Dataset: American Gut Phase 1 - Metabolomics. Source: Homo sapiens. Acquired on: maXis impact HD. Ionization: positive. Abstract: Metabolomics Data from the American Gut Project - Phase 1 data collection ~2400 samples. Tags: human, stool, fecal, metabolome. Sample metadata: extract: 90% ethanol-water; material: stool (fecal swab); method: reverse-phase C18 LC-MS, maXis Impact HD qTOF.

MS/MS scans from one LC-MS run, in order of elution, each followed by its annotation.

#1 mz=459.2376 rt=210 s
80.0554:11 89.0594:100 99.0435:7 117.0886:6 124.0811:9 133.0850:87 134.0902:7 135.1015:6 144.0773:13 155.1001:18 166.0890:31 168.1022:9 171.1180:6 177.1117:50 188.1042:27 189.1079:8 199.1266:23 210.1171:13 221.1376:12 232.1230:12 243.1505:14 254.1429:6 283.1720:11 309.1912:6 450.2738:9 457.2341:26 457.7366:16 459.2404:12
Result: Composition C26H35O7+; not identified further. This ion alone may not settle the call. (p = 0.90)

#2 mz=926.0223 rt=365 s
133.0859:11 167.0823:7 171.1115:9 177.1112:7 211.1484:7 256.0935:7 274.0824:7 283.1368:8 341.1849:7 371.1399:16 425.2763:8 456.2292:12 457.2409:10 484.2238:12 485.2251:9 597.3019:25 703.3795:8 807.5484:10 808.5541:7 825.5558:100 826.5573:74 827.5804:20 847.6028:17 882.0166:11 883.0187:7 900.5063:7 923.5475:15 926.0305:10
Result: Not annotated.

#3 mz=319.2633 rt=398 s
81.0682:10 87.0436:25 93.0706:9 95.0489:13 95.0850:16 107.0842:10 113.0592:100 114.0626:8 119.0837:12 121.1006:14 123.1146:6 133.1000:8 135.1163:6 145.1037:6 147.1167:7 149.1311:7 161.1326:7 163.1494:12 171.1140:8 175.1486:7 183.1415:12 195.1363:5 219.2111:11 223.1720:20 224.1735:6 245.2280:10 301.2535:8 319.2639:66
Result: Composition C21H35O2+; not identified further. (p = 1.00)

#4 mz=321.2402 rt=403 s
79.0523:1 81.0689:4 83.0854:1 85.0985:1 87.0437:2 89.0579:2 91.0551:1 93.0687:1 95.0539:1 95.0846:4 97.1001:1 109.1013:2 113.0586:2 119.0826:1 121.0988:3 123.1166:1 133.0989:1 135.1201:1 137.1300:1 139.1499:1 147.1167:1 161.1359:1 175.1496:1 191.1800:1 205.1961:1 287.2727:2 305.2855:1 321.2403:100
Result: Composition C18H34NaO3+; not identified further. (p = 0.90).
Possible structures for C18H34O3 [M+Na]+ (probability): rosaprostol, CCCCCCC1CCC(O)C1CCCCCCC(=O)O, p=0.06 | other, p=0.94

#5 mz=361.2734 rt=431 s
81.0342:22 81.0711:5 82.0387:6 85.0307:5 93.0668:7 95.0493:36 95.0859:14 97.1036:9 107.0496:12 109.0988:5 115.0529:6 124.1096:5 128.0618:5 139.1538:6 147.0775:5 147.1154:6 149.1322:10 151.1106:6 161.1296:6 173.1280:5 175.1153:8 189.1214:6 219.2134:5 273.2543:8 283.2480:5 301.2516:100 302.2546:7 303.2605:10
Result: Composition C23H37O3+; not identified further. (p = 0.99).
Possible structures for C23H36O3 [M+H]+ (probability): CC(=O)OC1CC2C3CCC4CCCCC4(C)C3CCC2(C)C1C(C)=O, p=0.09 | 3alpha-Acetyloxy-5alpha-pregnan-20-one, CC(=O)OC1CCC2(C)C(CCC3C2CCC2(C)C(C(C)=O)CCC32)C1, p=0.09 | CCC1CCC2C3CCC4CC(OC(C)=O)CCC4(C)C3C(=O)CC12C, p=0.05 | CC(=O)OC1CCC2(C)C(CCC3C2CCC24COC(C)C2CCC34)C1, p=0.04 | CC(=O)OC1CCC2C3CCC4CC(C(C)=O)CCC4(C)C3CCC12C, p=0.03 | other, p=0.70
